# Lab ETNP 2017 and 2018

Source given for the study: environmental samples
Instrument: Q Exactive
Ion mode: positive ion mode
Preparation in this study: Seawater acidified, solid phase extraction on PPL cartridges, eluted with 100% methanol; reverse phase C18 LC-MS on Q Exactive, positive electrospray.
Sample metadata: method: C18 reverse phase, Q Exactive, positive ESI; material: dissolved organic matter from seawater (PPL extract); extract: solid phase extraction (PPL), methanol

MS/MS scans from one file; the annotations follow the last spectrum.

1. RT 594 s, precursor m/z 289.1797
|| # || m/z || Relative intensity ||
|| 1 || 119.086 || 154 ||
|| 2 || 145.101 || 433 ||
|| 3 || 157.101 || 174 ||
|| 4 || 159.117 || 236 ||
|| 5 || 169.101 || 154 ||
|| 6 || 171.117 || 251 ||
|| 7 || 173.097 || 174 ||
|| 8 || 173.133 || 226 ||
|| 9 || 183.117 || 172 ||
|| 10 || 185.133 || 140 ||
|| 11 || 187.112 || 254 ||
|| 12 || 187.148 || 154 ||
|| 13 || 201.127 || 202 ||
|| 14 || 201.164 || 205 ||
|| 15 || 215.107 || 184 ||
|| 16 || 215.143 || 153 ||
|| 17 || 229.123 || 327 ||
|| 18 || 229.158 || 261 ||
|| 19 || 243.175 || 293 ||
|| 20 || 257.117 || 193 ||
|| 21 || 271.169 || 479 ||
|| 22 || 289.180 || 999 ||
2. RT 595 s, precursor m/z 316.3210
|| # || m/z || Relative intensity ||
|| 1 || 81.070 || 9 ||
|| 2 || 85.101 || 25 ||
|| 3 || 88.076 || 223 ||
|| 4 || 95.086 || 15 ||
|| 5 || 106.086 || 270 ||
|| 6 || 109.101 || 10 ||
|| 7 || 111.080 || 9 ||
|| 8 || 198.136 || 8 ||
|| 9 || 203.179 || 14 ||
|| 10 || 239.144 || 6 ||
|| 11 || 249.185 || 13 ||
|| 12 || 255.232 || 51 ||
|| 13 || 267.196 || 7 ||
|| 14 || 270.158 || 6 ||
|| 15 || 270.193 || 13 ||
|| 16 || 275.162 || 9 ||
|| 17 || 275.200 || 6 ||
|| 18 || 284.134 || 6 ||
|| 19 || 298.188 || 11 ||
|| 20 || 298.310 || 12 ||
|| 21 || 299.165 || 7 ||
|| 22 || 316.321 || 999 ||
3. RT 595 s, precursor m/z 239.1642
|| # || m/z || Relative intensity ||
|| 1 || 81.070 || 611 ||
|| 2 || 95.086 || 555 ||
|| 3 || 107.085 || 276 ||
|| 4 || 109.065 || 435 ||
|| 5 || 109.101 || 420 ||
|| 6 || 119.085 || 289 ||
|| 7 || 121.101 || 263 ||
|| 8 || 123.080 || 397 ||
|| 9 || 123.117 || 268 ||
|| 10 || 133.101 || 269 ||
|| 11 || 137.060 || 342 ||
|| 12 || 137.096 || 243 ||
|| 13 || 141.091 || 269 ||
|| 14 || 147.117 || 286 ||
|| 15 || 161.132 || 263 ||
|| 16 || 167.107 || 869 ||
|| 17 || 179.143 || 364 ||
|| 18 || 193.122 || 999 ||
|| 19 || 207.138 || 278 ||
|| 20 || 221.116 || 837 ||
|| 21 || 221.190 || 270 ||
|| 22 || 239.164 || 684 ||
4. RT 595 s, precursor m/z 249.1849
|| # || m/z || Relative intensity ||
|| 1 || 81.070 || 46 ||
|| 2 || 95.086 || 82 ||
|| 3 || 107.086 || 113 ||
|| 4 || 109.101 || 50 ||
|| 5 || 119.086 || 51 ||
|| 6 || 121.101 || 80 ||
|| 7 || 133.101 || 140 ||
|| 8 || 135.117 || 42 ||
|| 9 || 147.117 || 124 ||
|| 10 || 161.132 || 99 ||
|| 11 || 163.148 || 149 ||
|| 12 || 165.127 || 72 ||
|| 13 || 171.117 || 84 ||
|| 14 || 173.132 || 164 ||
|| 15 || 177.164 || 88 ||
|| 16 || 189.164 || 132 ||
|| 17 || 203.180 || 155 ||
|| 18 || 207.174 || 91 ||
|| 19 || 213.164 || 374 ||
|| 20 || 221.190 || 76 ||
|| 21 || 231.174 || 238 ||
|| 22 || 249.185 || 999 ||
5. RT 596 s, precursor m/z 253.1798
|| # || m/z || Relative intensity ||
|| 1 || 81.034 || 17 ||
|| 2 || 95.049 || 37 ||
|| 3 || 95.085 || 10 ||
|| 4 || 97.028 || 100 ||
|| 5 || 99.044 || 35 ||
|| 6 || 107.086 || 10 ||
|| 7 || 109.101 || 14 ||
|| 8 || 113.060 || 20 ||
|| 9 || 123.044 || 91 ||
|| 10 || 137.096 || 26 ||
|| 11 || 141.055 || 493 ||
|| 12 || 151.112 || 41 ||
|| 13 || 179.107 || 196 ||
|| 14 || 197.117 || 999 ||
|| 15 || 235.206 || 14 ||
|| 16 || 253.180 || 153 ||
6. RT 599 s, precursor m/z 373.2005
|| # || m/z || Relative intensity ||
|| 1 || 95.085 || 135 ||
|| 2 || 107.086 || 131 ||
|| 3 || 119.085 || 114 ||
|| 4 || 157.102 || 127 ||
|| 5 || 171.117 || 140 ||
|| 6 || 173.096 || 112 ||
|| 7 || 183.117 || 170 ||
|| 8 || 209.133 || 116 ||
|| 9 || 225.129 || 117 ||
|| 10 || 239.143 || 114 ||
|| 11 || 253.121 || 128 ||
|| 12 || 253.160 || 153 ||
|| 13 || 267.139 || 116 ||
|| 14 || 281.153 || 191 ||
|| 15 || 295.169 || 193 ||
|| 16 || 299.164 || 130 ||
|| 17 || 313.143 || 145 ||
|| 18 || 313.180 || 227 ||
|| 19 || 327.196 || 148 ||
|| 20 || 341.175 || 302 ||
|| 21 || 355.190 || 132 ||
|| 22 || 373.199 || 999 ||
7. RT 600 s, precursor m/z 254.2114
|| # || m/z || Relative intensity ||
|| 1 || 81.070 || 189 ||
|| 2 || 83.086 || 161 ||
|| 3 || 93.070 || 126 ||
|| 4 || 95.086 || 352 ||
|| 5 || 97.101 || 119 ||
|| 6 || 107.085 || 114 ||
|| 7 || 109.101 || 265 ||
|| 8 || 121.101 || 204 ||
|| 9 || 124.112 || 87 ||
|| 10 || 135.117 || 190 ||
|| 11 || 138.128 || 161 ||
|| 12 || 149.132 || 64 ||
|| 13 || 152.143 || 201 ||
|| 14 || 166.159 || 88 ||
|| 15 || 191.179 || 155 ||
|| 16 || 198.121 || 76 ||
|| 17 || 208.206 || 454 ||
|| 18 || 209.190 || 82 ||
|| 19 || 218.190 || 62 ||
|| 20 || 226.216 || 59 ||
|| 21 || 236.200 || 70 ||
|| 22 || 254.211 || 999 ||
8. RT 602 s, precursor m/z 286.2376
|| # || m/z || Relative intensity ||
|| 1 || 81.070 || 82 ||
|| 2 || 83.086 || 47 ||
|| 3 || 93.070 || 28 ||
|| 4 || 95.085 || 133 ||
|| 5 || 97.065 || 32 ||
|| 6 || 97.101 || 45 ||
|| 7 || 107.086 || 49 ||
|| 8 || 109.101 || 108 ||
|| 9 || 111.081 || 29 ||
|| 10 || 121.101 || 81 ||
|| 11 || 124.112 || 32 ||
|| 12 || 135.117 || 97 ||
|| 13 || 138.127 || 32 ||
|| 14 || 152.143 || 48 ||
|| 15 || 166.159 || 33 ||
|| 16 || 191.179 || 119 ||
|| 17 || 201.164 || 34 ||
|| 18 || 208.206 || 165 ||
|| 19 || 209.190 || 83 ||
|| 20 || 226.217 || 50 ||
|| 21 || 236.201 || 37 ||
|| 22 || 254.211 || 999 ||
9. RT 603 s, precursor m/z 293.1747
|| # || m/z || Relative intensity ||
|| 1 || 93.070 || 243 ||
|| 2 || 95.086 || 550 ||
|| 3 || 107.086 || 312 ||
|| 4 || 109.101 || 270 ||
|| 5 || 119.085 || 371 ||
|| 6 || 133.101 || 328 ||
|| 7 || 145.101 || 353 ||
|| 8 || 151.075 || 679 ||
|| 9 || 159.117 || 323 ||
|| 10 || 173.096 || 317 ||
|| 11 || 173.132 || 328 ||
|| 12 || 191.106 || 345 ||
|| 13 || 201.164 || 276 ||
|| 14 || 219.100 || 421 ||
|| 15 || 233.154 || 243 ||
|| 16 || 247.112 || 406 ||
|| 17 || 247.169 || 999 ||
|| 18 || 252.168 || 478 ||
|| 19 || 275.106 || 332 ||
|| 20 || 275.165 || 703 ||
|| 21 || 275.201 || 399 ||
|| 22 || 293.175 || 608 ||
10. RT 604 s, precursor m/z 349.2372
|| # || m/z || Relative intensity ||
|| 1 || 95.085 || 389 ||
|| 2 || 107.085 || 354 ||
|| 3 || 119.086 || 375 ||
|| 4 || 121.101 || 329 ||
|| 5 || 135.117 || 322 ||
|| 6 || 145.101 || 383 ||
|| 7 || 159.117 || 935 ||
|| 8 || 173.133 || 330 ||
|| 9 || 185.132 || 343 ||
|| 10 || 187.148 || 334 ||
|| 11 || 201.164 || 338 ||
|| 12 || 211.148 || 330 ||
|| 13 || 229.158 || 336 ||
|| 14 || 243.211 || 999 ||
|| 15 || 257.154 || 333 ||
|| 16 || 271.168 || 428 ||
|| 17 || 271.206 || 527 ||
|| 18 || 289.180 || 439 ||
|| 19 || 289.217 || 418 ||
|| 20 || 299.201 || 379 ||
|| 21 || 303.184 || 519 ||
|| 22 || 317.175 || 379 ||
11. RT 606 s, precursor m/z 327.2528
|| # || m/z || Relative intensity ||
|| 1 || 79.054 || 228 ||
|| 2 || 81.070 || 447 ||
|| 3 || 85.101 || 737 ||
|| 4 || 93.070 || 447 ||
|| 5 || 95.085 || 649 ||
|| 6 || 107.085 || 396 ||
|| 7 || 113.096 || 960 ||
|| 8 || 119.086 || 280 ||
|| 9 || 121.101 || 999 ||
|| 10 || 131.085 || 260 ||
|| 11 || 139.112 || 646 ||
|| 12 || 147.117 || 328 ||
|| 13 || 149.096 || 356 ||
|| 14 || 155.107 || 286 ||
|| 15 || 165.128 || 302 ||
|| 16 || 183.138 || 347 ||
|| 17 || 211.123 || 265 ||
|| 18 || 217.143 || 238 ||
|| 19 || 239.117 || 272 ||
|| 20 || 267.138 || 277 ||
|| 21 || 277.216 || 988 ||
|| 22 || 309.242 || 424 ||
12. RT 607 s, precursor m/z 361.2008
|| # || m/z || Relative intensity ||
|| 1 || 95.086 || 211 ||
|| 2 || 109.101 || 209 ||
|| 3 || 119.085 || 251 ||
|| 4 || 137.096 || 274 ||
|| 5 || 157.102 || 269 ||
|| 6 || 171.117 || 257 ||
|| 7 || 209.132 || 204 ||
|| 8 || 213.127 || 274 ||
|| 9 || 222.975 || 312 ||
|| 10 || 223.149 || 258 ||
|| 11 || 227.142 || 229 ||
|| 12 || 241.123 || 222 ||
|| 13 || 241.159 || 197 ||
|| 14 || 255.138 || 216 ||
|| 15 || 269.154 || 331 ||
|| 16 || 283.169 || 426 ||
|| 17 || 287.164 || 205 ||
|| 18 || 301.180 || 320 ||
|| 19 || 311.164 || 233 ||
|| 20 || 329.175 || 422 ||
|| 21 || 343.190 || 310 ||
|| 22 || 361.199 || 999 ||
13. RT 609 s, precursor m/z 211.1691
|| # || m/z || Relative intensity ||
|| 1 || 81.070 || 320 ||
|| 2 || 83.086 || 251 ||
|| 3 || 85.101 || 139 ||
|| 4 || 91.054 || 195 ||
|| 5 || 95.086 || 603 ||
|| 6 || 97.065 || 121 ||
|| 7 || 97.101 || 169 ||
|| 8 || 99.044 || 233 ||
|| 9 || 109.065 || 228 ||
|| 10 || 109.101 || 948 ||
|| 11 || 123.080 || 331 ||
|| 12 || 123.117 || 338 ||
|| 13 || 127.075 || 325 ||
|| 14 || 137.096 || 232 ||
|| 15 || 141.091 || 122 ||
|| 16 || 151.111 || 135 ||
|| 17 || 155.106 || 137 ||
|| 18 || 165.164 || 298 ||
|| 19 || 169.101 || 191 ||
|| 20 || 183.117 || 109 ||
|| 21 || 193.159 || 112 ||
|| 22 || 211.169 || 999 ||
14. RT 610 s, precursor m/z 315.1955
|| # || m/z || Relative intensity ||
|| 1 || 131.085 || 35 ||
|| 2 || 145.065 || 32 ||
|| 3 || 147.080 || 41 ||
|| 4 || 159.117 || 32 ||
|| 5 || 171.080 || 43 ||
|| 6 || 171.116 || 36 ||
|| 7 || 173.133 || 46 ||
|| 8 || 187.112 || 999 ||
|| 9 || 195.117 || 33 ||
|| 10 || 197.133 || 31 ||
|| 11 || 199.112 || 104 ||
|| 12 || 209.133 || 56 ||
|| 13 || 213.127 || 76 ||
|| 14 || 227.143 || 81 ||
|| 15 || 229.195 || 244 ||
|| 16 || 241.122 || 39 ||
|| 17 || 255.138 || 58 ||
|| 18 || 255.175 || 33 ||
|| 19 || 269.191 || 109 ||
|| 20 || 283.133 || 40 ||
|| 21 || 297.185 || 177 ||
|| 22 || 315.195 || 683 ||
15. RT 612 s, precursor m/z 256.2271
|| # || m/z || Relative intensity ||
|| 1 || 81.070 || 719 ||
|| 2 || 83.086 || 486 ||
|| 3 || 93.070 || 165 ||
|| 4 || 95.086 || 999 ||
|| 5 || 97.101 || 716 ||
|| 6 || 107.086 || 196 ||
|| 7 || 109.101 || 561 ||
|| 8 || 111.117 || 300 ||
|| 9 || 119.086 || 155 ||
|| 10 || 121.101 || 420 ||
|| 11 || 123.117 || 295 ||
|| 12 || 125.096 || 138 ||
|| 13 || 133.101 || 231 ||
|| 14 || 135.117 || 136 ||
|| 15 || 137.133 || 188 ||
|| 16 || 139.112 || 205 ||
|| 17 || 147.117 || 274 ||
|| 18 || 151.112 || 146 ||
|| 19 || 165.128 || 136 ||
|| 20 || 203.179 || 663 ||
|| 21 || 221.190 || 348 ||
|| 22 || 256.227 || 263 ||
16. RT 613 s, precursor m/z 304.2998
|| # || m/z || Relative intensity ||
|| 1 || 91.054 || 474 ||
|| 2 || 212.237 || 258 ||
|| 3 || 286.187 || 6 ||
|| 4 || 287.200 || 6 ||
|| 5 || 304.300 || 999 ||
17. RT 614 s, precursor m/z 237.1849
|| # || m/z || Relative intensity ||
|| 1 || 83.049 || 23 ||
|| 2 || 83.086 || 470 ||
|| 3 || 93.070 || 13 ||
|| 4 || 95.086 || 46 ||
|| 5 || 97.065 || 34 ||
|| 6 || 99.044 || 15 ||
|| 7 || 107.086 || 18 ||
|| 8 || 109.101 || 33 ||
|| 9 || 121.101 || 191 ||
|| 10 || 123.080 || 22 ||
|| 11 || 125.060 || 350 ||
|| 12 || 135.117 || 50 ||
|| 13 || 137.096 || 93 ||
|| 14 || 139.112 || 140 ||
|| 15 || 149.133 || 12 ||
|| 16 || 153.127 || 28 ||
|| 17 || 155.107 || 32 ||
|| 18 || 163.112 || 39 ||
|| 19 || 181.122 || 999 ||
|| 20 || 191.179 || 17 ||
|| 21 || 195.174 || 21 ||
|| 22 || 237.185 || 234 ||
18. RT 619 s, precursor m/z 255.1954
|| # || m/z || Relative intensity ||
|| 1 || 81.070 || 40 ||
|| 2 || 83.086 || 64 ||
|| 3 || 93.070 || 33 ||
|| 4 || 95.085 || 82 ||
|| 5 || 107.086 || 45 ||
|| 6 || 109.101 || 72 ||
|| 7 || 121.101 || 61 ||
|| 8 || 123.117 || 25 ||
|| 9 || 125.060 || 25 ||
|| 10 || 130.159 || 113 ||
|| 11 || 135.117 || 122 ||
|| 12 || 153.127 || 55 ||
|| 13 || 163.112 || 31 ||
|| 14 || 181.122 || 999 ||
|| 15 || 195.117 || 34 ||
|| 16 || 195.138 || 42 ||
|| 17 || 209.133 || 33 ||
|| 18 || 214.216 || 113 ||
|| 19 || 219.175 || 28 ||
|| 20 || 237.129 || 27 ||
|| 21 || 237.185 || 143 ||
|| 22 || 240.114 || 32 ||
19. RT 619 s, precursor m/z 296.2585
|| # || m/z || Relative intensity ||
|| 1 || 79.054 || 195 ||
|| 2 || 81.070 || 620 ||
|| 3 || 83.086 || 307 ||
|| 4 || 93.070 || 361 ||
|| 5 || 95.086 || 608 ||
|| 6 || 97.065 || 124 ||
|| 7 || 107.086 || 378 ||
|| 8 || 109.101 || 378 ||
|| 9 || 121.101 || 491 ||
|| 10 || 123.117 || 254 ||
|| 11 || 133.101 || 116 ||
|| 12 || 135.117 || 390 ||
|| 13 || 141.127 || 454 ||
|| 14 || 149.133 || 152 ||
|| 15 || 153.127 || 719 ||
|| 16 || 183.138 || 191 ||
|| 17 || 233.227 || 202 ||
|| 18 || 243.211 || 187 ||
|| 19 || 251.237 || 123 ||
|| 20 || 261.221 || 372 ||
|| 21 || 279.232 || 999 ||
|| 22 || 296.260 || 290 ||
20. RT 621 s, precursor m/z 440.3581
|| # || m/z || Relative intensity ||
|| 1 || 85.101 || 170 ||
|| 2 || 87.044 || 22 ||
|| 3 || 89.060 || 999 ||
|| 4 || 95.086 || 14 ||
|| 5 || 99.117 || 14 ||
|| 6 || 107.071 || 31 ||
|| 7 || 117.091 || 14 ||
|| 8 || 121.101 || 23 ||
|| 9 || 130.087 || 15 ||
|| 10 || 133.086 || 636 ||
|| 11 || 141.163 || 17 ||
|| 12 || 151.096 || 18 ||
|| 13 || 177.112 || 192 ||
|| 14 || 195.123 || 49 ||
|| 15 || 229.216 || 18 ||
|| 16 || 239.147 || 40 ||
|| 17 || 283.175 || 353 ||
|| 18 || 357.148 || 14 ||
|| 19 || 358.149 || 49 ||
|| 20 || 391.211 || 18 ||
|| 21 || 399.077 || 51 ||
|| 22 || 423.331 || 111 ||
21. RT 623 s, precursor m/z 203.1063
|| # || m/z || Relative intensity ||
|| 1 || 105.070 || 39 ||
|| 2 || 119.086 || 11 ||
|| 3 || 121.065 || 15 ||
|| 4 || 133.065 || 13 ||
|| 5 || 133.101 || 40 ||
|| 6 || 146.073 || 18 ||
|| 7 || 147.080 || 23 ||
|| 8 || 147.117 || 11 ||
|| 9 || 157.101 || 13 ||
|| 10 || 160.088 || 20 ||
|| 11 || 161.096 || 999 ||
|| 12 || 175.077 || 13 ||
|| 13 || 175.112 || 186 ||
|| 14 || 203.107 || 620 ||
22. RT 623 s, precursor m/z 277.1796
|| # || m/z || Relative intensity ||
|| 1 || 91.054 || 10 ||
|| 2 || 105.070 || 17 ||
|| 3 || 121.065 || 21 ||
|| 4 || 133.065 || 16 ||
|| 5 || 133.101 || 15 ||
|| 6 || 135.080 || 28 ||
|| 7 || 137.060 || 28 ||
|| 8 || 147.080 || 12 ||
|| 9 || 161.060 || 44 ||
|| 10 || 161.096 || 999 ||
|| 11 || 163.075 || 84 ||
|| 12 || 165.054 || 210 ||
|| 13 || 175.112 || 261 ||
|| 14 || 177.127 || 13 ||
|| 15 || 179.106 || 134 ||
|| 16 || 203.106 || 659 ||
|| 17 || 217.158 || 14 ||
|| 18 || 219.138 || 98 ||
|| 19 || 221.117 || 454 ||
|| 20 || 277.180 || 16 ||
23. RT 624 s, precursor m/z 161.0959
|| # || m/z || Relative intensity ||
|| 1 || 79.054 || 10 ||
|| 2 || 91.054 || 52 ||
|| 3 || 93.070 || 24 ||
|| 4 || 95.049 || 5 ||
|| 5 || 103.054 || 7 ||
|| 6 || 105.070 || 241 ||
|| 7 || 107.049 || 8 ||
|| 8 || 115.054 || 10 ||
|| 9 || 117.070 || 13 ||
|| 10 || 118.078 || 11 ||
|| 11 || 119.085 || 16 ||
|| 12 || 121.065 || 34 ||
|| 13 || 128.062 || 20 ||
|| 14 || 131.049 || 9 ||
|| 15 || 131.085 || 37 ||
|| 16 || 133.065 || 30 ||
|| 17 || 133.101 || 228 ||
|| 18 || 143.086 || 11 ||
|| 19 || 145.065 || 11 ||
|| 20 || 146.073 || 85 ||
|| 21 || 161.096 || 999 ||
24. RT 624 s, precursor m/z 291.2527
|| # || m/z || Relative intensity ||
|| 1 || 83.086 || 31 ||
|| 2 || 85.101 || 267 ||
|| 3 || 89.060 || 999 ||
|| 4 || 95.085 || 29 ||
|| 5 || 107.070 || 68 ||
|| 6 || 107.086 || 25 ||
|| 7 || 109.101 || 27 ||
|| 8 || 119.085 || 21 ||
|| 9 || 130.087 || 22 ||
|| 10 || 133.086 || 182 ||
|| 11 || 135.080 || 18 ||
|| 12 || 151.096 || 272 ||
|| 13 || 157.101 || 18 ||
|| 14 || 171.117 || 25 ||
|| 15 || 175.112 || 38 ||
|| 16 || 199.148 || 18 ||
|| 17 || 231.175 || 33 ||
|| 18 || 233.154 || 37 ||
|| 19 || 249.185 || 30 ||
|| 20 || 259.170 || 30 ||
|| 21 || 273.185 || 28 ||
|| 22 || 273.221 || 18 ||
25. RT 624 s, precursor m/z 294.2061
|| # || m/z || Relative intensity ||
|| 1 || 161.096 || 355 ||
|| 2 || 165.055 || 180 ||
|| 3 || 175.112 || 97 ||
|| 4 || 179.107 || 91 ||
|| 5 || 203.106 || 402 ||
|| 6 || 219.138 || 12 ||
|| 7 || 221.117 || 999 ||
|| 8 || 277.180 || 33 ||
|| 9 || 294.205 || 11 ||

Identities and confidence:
1 (289.1797): Composition C18H25O3+; not identified further.
Annotated peaks: m/z 289.180 precursor | m/z 271.169 C18H23O2+ loss of H2O | m/z 243.175 C17H23O+ loss of CH2O2 | m/z 229.158 C16H21O+ loss of C2H4O2 | m/z 229.123 C15H17O2+ loss of C3H8O | m/z 215.143 C15H19O+ loss of C3H6O2 | m/z 215.107 C14H15O2+ loss of C4H10O | m/z 201.164 C15H21+ loss of C3H4O3 | m/z 201.127 C14H17O+ loss of C4H8O2 | m/z 187.148 C14H19+ | m/z 187.112 C13H15O+ | m/z 185.133 C14H17+ | m/z 183.117 C14H15+ | m/z 173.133 C13H17+ | m/z 173.097 C12H13O+ | m/z 171.117 C13H15+ | m/z 169.101 C13H13+ | m/z 159.117 C12H15+ | m/z 157.101 C12H13+ | m/z 145.101 C11H13+ | m/z 119.086 C9H11+
2 (316.3210): Composition C19H42NO2+; not identified further. Confidence 1.00.
Annotated peaks: m/z 316.321 precursor | m/z 298.310 C19H40NO+ loss of H2O | m/z 95.086 C7H11+ | m/z 85.101 C6H13+
3 (239.1642): C14H23O3+; most likely C14H22O3 as [M+H]+. No structure assigned.
Annotated peaks: m/z 239.164 precursor | m/z 207.138 C13H19O2+ loss of CH4O | m/z 193.122 C12H17O2+ loss of C2H6O | m/z 179.143 C12H19O+ loss of C2H4O2 | m/z 167.107 C10H15O2+ loss of C4H8O | m/z 161.132 C12H17+ loss of C2H6O3 | m/z 147.117 C11H15+ loss of C3H8O3 | m/z 141.091 C8H13O2+ loss of C6H10O | m/z 137.096 C9H13O+ | m/z 137.060 C8H9O2+ | m/z 133.101 C10H13+ | m/z 123.117 C9H15+ | m/z 123.080 C8H11O+ | m/z 121.101 C9H13+ | m/z 119.085 C9H11+ | m/z 109.101 C8H13+ | m/z 109.065 C7H9O+ | m/z 107.085 C8H11+ | m/z 95.086 C7H11+ | m/z 81.070 C6H9+
4 (249.1849): Composition C16H25O2+; not identified further.
Annotated peaks: m/z 249.185 precursor | m/z 231.174 C16H23O+ loss of H2O | m/z 221.190 C15H25O+ loss of CO | m/z 213.164 C16H21+ loss of 2 H2O | m/z 207.174 C14H23O+ loss of C2H2O | m/z 203.180 C15H23+ loss of CH2O2 | m/z 189.164 C14H21+ loss of C2H4O2 | m/z 177.164 C13H21+ loss of C3H4O2 | m/z 173.132 C13H17+ loss of C3H8O2 | m/z 171.117 C13H15+ loss of C3H10O2 | m/z 165.127 C11H17O+ loss of C5H8O | m/z 163.148 C12H19+ loss of C4H6O2 | m/z 161.132 C12H17+ loss of C4H8O2 | m/z 147.117 C11H15+ | m/z 135.117 C10H15+ | m/z 133.101 C10H13+ | m/z 121.101 C9H13+ | m/z 119.086 C9H11+ | m/z 109.101 C8H13+ | m/z 107.086 C8H11+ | m/z 95.086 C7H11+ | m/z 81.070 C6H9+
5 (253.1798): C15H25O3+; most likely C15H24O3 as [M+H]+. No structure assigned.
Annotated peaks: m/z 253.180 precursor | m/z 197.117 C11H17O3+ loss of C4H8 | m/z 179.107 C11H15O2+ loss of C4H10O | m/z 151.112 C10H15O+ | m/z 141.055 C7H9O3+ | m/z 123.044 C7H7O2+ | m/z 97.028 C5H5O2+
Ranked candidates for C15H24O3 [M+H]+: 5,7-ditert-butyl-8-oxabicyclo[3.2.1]octane-3,6-dione, CC(C)(C)C1C(=O)C2(C(C)(C)C)CC(=O)CC1O2: 0.09 | CC(C)(C)CC(=O)C=CC=CC(=O)OC(C)(C)C (in silico): 0.04 | something else: 0.87
6 (373.2005): Composition C22H29O5+; not identified further.
Annotated peaks: m/z 373.199 precursor | m/z 355.190 C22H27O4+ loss of H2O | m/z 341.175 C21H25O4+ loss of CH4O | m/z 327.196 C21H27O3+ loss of CH2O2 | m/z 313.180 C20H25O3+ loss of C2H4O2 | m/z 313.143 C19H21O4+ loss of C3H8O | m/z 299.164 C19H23O3+ loss of C3H6O2 | m/z 295.169 C20H23O2+ loss of C2H6O3 | m/z 281.153 C19H21O2+ loss of C3H8O3 | m/z 239.143 C17H19O+ | m/z 209.133 C16H17+ | m/z 183.117 C14H15+ | m/z 173.096 C12H13O+ | m/z 171.117 C13H15+ | m/z 157.102 C12H13+ | m/z 119.085 C9H11+ | m/z 107.086 C8H11+ | m/z 95.085 C7H11+
7 (254.2114): Composition C15H28NO2+; not identified further.
Annotated peaks: m/z 254.211 precursor | m/z 236.200 C15H26NO+ loss of H2O | m/z 226.216 C14H28NO+ loss of CO | m/z 218.190 C15H24N+ loss of 2 H2O | m/z 209.190 C14H25O+ loss of CH3NO | m/z 208.206 C14H26N+ loss of CH2O2 | m/z 191.179 C14H23+ loss of CH5NO2 | m/z 166.159 C11H20N+ loss of C4H8O2 | m/z 152.143 C10H18N+ | m/z 149.132 C11H17+ | m/z 138.128 C9H16N+ | m/z 135.117 C10H15+ | m/z 124.112 C8H14N+ | m/z 121.101 C9H13+ | m/z 109.101 C8H13+ | m/z 107.085 C8H11+ | m/z 97.101 C7H13+ | m/z 95.086 C7H11+ | m/z 93.070 C7H9+ | m/z 83.086 C6H11+ | m/z 81.070 C6H9+
8 (286.2376): C16H32NO3+; most likely C16H31NO3 as [M+H]+. No structure assigned. Confidence 0.99.
Annotated peaks: m/z 254.211 C15H28NO2+ loss of CH4O | m/z 226.217 C14H28NO+ loss of C2H4O2 | m/z 209.190 C14H25O+ loss of C2H7NO2 | m/z 208.206 C14H26N+ loss of C2H6O3 | m/z 191.179 C14H23+ loss of C2H9NO3 | m/z 152.143 C10H18N+ | m/z 135.117 C10H15+ | m/z 121.101 C9H13+ | m/z 109.101 C8H13+ | m/z 107.086 C8H11+ | m/z 97.101 C7H13+ | m/z 95.085 C7H11+ | m/z 83.086 C6H11+ | m/z 81.070 C6H9+
9 (293.1747): Best ion formula, uncertain: C17H25O4+.
Annotated peaks: m/z 293.175 precursor | m/z 275.165 C17H23O3+ loss of H2O | m/z 247.169 C16H23O2+ loss of CH2O2 | m/z 233.154 C15H21O2+ loss of C2H4O2 | m/z 201.164 C15H21+ loss of C2H4O4 | m/z 191.106 C12H15O2+ | m/z 173.132 C13H17+ | m/z 173.096 C12H13O+ | m/z 159.117 C12H15+ | m/z 151.075 C9H11O2+ | m/z 145.101 C11H13+ | m/z 133.101 C10H13+ | m/z 119.085 C9H11+ | m/z 109.101 C8H13+ | m/z 107.086 C8H11+ | m/z 95.086 C7H11+ | m/z 93.070 C7H9+
10 (349.2372): Composition C21H33O4+; not identified further. Confidence 1.00.
Annotated peaks: m/z 299.201 C20H27O2+ loss of CH6O2 | m/z 289.217 C19H29O2+ loss of C2H4O2 | m/z 289.180 C18H25O3+ loss of C3H8O | m/z 271.206 C19H27O+ loss of C2H6O3 | m/z 243.211 C18H27+ | m/z 229.158 C16H21O+ | m/z 201.164 C15H21+ | m/z 187.148 C14H19+ | m/z 185.132 C14H17+ | m/z 173.133 C13H17+ | m/z 159.117 C12H15+ | m/z 145.101 C11H13+ | m/z 135.117 C10H15+ | m/z 121.101 C9H13+ | m/z 119.086 C9H11+ | m/z 107.085 C8H11+ | m/z 95.085 C7H11+
11 (327.2528): C19H35O4+; most likely C19H34O4 as [M+H]+. No structure assigned. Likely class: Fatty Acyls.
Annotated peaks: m/z 309.242 C19H33O3+ loss of H2O | m/z 277.216 C18H29O2+ loss of CH6O2 | m/z 217.143 C11H21O4+ | m/z 183.138 C11H19O2+ | m/z 165.128 C11H17O+ | m/z 155.107 C9H15O2+ | m/z 149.096 C10H13O+ | m/z 147.117 C11H15+ | m/z 139.112 C9H15O+ | m/z 131.085 C10H11+ | m/z 121.101 C9H13+ | m/z 119.086 C9H11+ | m/z 113.096 C7H13O+ | m/z 107.085 C8H11+ | m/z 95.085 C7H11+ | m/z 93.070 C7H9+ | m/z 85.101 C6H13+ | m/z 81.070 C6H9+ | m/z 79.054 C6H7+
12 (361.2008): Composition C21H29O5+; not identified further. Confidence 1.00.
Annotated peaks: m/z 361.199 precursor | m/z 343.190 C21H27O4+ loss of H2O | m/z 329.175 C20H25O4+ loss of CH4O | m/z 311.164 C20H23O3+ loss of CH6O2 | m/z 301.180 C19H25O3+ loss of C2H4O2 | m/z 287.164 C18H23O3+ loss of C3H6O2 | m/z 283.169 C19H23O2+ loss of C2H6O3 | m/z 269.154 C18H21O2+ loss of C3H8O3 | m/z 255.138 C17H19O2+ | m/z 241.159 C17H21O+ | m/z 241.123 C16H17O2+ | m/z 223.149 C17H19+ | m/z 213.127 C15H17O+ | m/z 209.132 C16H17+ | m/z 171.117 C13H15+ | m/z 157.102 C12H13+ | m/z 137.096 C9H13O+ | m/z 119.085 C9H11+ | m/z 109.101 C8H13+ | m/z 95.086 C7H11+
13 (211.1691): C13H23O2+; most likely C13H22O2 as [M+H]+. No structure assigned. Confidence 0.97.
Annotated peaks: m/z 211.169 precursor | m/z 193.159 C13H21O+ loss of H2O | m/z 165.164 C12H21+ loss of CH2O2 | m/z 155.106 C9H15O2+ loss of C4H8 | m/z 151.111 C10H15O+ loss of C3H8O | m/z 141.091 C8H13O2+ loss of C5H10 | m/z 137.096 C9H13O+ loss of C4H10O | m/z 127.075 C7H11O2+ loss of C6H12 | m/z 123.117 C9H15+ loss of C4H8O2 | m/z 123.080 C8H11O+ loss of C5H12O | m/z 109.101 C8H13+ | m/z 109.065 C7H9O+ | m/z 99.044 C5H7O2+ | m/z 97.101 C7H13+ | m/z 97.065 C6H9O+ | m/z 95.086 C7H11+ | m/z 91.054 C7H7+ | m/z 85.101 C6H13+ | m/z 83.086 C6H11+ | m/z 81.070 C6H9+
14 (315.1955): [M+H]+ of C20H26O3. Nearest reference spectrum 1,4a-dimethyl-9-oxo-7-propan-2-yl-3,4,10,10a-tetrahydro-2H-phenanthrene-1-carboxylic acid, CC(C)c1ccc2c(c1)C(=O)CC1C(C)(C(=O)O)CCCC21C; the fit is partial, so an isomer is as likely.
Annotated peaks: m/z 315.195 precursor | m/z 269.191 C19H25O+ loss of CH2O2 | m/z 227.143 C16H19O+ loss of C4H8O2 | m/z 213.127 C15H17O+ | m/z 209.133 C16H17+ | m/z 199.112 C14H15O+ | m/z 187.112 C13H15O+ | m/z 173.133 C13H17+ | m/z 171.080 C12H11O+ | m/z 147.080 C10H11O+ | m/z 145.065 C10H9O+ | m/z 131.085 C10H11+
15 (256.2271): Composition C15H30NO2+; not identified further.
Annotated peaks: m/z 256.227 precursor | m/z 221.190 C15H25O+ loss of H2O + NH3 | m/z 203.179 C15H23+ loss of 2 H2O + NH3 | m/z 139.112 C9H15O+ | m/z 137.133 C10H17+ | m/z 135.117 C10H15+ | m/z 133.101 C10H13+ | m/z 125.096 C8H13O+ | m/z 123.117 C9H15+ | m/z 121.101 C9H13+ | m/z 119.086 C9H11+ | m/z 111.117 C8H15+ | m/z 109.101 C8H13+ | m/z 107.086 C8H11+ | m/z 97.101 C7H13+ | m/z 95.086 C7H11+ | m/z 93.070 C7H9+ | m/z 83.086 C6H11+ | m/z 81.070 C6H9+
16 (304.2998): Composition C21H38N+; not identified further.
Annotated peaks: m/z 304.300 precursor | m/z 212.237 C14H30N+ loss of C7H8 | m/z 91.054 C7H7+
17 (237.1849): C15H25O2+; most likely C15H24O2 as [M+H]+. No structure assigned.
Annotated peaks: m/z 237.185 precursor | m/z 181.122 C11H17O2+ loss of C4H8 | m/z 139.112 C9H15O+ loss of C6H10O | m/z 137.096 C9H13O+ | m/z 135.117 C10H15+ | m/z 125.060 C7H9O2+ | m/z 121.101 C9H13+ | m/z 95.086 C7H11+ | m/z 83.086 C6H11+
Ranked candidates for C15H24O2 [M+H]+: BHT-OH, CC1(O)C=C(C(C)(C)C)C(=O)C(C(C)(C)C)=C1: 0.10 | something else: 0.90
18 (255.1954): Composition C15H27O3+; not identified further. Confidence 1.00.
Annotated peaks: m/z 237.185 C15H25O2+ loss of H2O | m/z 195.138 C12H19O2+ loss of C3H8O | m/z 181.122 C11H17O2+ loss of C4H10O | m/z 153.127 C10H17O+ | m/z 135.117 C10H15+ | m/z 121.101 C9H13+ | m/z 109.101 C8H13+ | m/z 107.086 C8H11+ | m/z 95.085 C7H11+ | m/z 83.086 C6H11+
19 (296.2585): Composition C18H34NO2+; not identified further. Confidence 1.00.
Annotated peaks: m/z 296.260 precursor | m/z 279.232 C18H31O2+ loss of NH3 | m/z 261.221 C18H29O+ loss of H2O + NH3 | m/z 251.237 C17H31O+ loss of CH3NO | m/z 243.211 C18H27+ loss of 2 H2O + NH3 | m/z 233.227 C17H29+ loss of CH5NO2 | m/z 183.138 C11H19O2+ | m/z 153.127 C10H17O+ | m/z 149.133 C11H17+ | m/z 141.127 C9H17O+ | m/z 135.117 C10H15+ | m/z 133.101 C10H13+ | m/z 123.117 C9H15+ | m/z 121.101 C9H13+ | m/z 109.101 C8H13+ | m/z 107.086 C8H11+ | m/z 97.065 C6H9O+ | m/z 95.086 C7H11+ | m/z 93.070 C7H9+ | m/z 83.086 C6H11+ | m/z 81.070 C6H9+ | m/z 79.054 C6H7+
20 (440.3581): C22H50NO7+; most likely C22H46O7 as [M+NH4]+. No structure assigned. Likely class: Organooxygen compounds.
Annotated peaks: m/z 423.331 C22H47O7+ loss of NH3 | m/z 283.175 C12H27O7+ | m/z 195.123 C8H19O5+ | m/z 177.112 C8H17O4+ | m/z 133.086 C6H13O3+ | m/z 89.060 C4H9O2+ | m/z 85.101 C6H13+
Ranked candidates for C22H46O7 [M+NH4]+: CCCCCCCCCCOCCOCCOCCOCCOCCOCCO: 0.44 | CC(C)CCCCCCCOCCOCCOCCOCCOCCOCCO: 0.05 | something else: 0.51
21 (203.1063): Composition C13H15O2+; not identified further.
Annotated peaks: m/z 203.107 precursor | m/z 175.112 C12H15O+ loss of CO | m/z 161.096 C11H13O+ loss of C2H2O
22 (277.1796): Composition C17H25O3+; not identified further. Confidence 1.00.
Annotated peaks: m/z 277.180 precursor | m/z 221.117 C13H17O3+ loss of C4H8 | m/z 219.138 C14H19O2+ loss of C3H6O | m/z 203.106 C13H15O2+ loss of C4H10O | m/z 179.106 C11H15O2+ loss of C6H10O | m/z 175.112 C12H15O+ | m/z 165.054 C9H9O3+ | m/z 163.075 C10H11O2+ | m/z 161.096 C11H13O+ | m/z 161.060 C10H9O2+
23 (161.0959): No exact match. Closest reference: 4-Phenyl-3-buten-2-one, CC(=O)C=Cc1ccccc1 ([M+H]+ 147.0804), shifted by +14.0157 (+CH2). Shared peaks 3, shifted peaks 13. Ion C11H13O+, neutral C11H12O. Suggests one more CH2 (methylated form or homolog). Treat the relationship as a lead only. Possibly an in-source product of 21.
Annotated peaks: m/z 161.096 precursor | m/z 146.073 C10H10O+• | m/z 145.065 C10H9O+ loss of CH4 | m/z 143.086 C11H11+ loss of H2O | m/z 133.101 C10H13+ loss of CO | m/z 131.085 C10H11+ loss of CH2O | m/z 131.049 C9H7O+ loss of C2H6 | m/z 121.065 C8H9O+ loss of C3H4 | m/z 119.085 C9H11+ loss of C2H2O | m/z 117.070 C9H9+ loss of C2H4O | m/z 115.054 C9H7+ loss of C2H6O | m/z 107.049 C7H7O+ loss of C4H6 | m/z 105.070 C8H9+ loss of C3H4O | m/z 103.054 C8H7+ loss of C3H6O | m/z 95.049 C6H7O+ loss of C5H6 | m/z 93.070 C7H9+ loss of C4H4O | m/z 91.054 C7H7+ loss of C4H6O | m/z 79.054 C6H7+ loss of C5H6O
24 (291.2527): C16H35O4+; most likely C16H34O4 as [M+H]+. No structure assigned. Likely class: Organooxygen compounds.
Annotated peaks: m/z 151.096 C6H15O4+ | m/z 107.070 C4H11O3+ | m/z 85.101 C6H13+
Ranked candidates for C16H34O4 [M+H]+: 2-[2-(2-decoxyethoxy)ethoxy]ethanol, CCCCCCCCCCOCCOCCOCCO: 0.30 | 2-[2-[2-(8-methylnonoxy)ethoxy]ethoxy]ethanol, CC(C)CCCCCCCOCCOCCOCCO: 0.16 | 2-[2-[2-(7-methylnonoxy)ethoxy]ethoxy]ethanol, CCC(C)CCCCCCOCCOCCOCCO: 0.06 | 2-[2-[2-(3-methylnonoxy)ethoxy]ethoxy]ethanol, CCCCCCC(C)CCOCCOCCOCCO: 0.06 | something else: 0.42
25 (294.2061): Composition C17H28NO3+; not identified further. Confidence 1.00.
Annotated peaks: m/z 294.205 precursor | m/z 221.117 C13H17O3+ loss of C4H11N | m/z 179.107 C11H15O2+ | m/z 175.112 C12H15O+ | m/z 165.055 C9H9O3+ | m/z 161.096 C11H13O+
